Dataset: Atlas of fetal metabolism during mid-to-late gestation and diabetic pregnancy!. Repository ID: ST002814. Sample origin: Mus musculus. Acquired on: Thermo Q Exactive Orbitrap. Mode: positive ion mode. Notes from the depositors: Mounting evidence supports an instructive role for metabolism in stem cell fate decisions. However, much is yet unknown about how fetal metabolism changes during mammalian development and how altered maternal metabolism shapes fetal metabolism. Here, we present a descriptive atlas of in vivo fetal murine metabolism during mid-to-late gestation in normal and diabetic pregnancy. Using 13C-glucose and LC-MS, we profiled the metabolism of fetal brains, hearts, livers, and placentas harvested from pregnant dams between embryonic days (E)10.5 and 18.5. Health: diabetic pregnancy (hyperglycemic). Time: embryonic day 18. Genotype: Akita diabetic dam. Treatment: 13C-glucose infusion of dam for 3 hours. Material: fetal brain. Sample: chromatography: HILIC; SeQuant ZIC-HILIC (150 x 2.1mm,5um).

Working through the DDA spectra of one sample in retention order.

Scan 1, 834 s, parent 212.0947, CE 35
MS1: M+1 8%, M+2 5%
strong (>30%): 212.0950 [C7H18NO4S+ (precursor)]
medium (5-30%): 90.0919 [C4H12NO+] 123.0112 [C3H7O3S+ loss of C4H11NO]
weak (<5%): 168.0689 [C5H14NO3S+ loss of C2H4O] 72.0815 [C4H10N+] 58.0661 [C3H8N+]
Annotation?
Composition C7H18NO4S+; not identified further. Class: Organic sulfonic acids and derivatives. Estimated probability 1.00.

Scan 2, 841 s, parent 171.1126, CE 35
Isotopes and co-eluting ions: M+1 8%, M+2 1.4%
strong (>30%): 171.1127 [C8H15N2O2+ (precursor)] 125.1075 [C7H13N2+ loss of CH2O2]
medium (5-30%): 89.0715 [C3H9N2O+ loss of C5H6O] 72.0451 [C3H6NO+ loss of C5H9NO] 154.0857 [C8H12NO2+ loss of NH3] 126.0915 [C7H12NO+ loss of CH3NO] 142.0861 [C7H12NO2+ loss of CH3N]
weak (<5%): 114.0915 [C6H12NO+ loss of C2H3NO] 83.0861 [C6H11+ loss of C2H4N2O2] 153.1021 [C8H13N2O+ loss of H2O] 108.0807 [C7H10N+ loss of CH5NO2]
Identity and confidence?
Composition C8H15N2O2+; not identified further. Estimated probability 0.99.
Chance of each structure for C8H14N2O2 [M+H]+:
  1,5-diazecane-2,6-dione, O=C1CCCCNC(=O)CCN1 0.10
  not listed 0.90

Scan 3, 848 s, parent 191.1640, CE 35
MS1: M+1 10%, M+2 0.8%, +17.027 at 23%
strong (>30%): 59.0499 [C3H7O+]
medium (5-30%): 57.0706 [C4H9+]
weak (<5%): 135.9544 101.0602 131.1705 168.0493
What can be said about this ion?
Composition C10H23O3+; not identified further. Estimated probability 0.97.
Chance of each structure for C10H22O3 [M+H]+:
  3-(3-butoxypropoxy)propan-1-ol, CCCCOCCCOCCCO (in silico) 0.12
  3-[3-(2-methylpropoxy)propoxy]propan-1-ol, CC(C)COCCCOCCCO 0.04
  1-(2-butoxypropoxy)propan-1-ol, CCCCOC(C)COC(O)CC 0.03
  not listed 0.81

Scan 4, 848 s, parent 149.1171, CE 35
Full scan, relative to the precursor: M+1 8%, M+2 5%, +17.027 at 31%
strong (>30%): 73.0654 [C4H9O+ loss of C3H8O2] 59.0499 [C3H7O+ loss of C4H10O2]
weak (<5%): 121.0290
Annotation?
Likely formula C7H16O3 ([M+H]+, ion C7H17O3+). Class: Organooxygen compounds. Estimated probability 0.98.
Chance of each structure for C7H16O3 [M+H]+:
  1-(1-methoxypropan-2-yloxy)propan-2-ol, COCC(C)OCC(C)O 0.21
  2-(2-methoxypropoxy)propan-1-ol, COC(C)COC(C)CO 0.03
  not listed 0.76

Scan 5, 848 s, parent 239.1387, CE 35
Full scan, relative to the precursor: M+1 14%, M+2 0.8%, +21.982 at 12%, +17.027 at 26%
strong (>30%): 193.1335 [C11H17N2O+ loss of CH2O2] 239.1391 [C12H19N2O3+ (precursor)]
medium (5-30%): 212.1284 [C11H18NO3+ loss of HCN] 176.1074 [C11H14NO+ loss of CH5NO2] 165.1386 [C10H17N2+ loss of C2H2O3] 221.1282 [C12H17N2O2+ loss of H2O] 164.1075 [C10H14NO+ loss of C2H5NO2] 166.1231 [C10H16NO+ loss of C2H3NO2]
weak (<5%): 148.1125 [C10H14N+ loss of C2H5NO3] 194.1182 [C11H16NO2+ loss of CH3NO] 56.0503
What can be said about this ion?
Composition C12H19N2O3+; not identified further. Class: Carboxylic acids and derivatives. Estimated probability 0.98.
Chance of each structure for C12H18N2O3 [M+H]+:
  O=C(O)C1C2CNCC(C2)C2CCCC(=O)N21 0.04
  2-amino-6-(2-formyl-5-methylpyrrol-1-yl)hexanoic acid, Cc1ccc(C=O)n1CCCCC(N)C(=O)O (in silico) 0.04
  O=C(O)C1CC2(CN1)CC1(CCCC1)NC2=O 0.03
  not listed 0.89

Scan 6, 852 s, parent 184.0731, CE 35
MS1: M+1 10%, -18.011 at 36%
strong (>30%): 184.0735 [C5H15NO4P+ (precursor)] 86.0969 [C5H12N+ loss of H3PO4] 125.0003 [C2H6O4P+ loss of C3H9N]
medium (5-30%): 124.1479
Annotation?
Composition C5H15NO4P+; not identified further. Class: Organic phosphoric acids and derivatives. Estimated probability 0.92.

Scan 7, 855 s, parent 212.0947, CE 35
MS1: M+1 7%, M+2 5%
strong (>30%): 212.0949 [C7H18NO4S+ (precursor)]
medium (5-30%): 90.0918 [C4H12NO+] 123.0111 [C3H7O3S+ loss of C4H11NO]
weak (<5%): 168.0688 [C5H14NO3S+ loss of C2H4O] 72.0814 [C4H10N+] 58.0661 [C3H8N+]
Identity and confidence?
Composition C7H18NO4S+; not identified further. Class: Organic sulfonic acids and derivatives. Estimated probability 1.00.

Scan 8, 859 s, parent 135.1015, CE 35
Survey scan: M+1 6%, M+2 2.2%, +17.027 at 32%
strong (>30%): 73.0654 [C4H9O+ loss of C2H6O2] 88.0584
medium (5-30%): 89.0605 [C4H9O2+ loss of C2H6O]
What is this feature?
Likely formula C6H14O3 ([M+H]+, ion C6H15O3+). Class: Organooxygen compounds. Estimated probability 0.99.
Chance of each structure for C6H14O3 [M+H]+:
  2-(2-Ethoxyethoxy)ethanol, CCOCCOCCO 0.51
  not listed 0.49
